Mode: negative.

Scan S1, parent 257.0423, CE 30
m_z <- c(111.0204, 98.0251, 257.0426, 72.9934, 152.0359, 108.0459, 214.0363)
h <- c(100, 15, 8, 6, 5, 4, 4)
ion <- c("C4H3N2O2-", "C4H4NO2-", "precursor", "C2HO3-", "C7H6NO3-", NA, NA)
Result: Likely formula C9H10N2O7 ([M-H]-, ion C9H9N2O7-). Class: Diazines. Confidence 0.98. Retention 0.7 min.
Possible structures for C9H10N2O7 [M-H]- (probability): 50% O=C(O)C1OC(n2ccc(=O)[nH]c2=O)C(O)C1O | 50% none of these

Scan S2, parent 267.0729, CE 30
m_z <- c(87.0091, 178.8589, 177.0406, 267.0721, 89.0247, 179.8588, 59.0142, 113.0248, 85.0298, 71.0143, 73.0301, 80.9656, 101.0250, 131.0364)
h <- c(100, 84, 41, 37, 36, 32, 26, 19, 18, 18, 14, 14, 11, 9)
ion <- c("C3H3O3-", NA, "C6H9O6-", "precursor", "C3H5O3-", NA, "C2H3O2-", "C5H5O3-", "C4H5O2-", "C3H3O2-", "C3H5O2-", NA, "C4H5O3-", "C5H7O4-")
Result: Composition C9H15O9-; not identified further. Confidence 0.94. Retention 0.7 min.

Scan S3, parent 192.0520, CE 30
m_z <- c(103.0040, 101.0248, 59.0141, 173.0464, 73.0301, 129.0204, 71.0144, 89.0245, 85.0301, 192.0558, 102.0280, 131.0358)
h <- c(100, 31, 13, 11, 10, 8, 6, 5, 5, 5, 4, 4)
ion <- c("C3H3O4-", "C4H5O3-", "C2H3O2-", NA, "C3H5O2-", "C5H5O4-", "C3H3O2-", "C3H5O3-", "C4H5O2-", NA, NA, NA)
Result: Composition C6H10NO6-; not identified further. Confidence 0.92. Retention 0.8 min.

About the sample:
Instrument: Thermo Orbitrap Exploris 120
Study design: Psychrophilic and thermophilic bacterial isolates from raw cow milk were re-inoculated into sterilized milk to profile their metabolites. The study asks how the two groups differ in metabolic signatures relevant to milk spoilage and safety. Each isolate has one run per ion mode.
Strain: isolate FR1
Method: negative ion mode
Treatment: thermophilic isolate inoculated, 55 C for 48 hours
Group: thermophile
Material: sterilized milk culture
Title: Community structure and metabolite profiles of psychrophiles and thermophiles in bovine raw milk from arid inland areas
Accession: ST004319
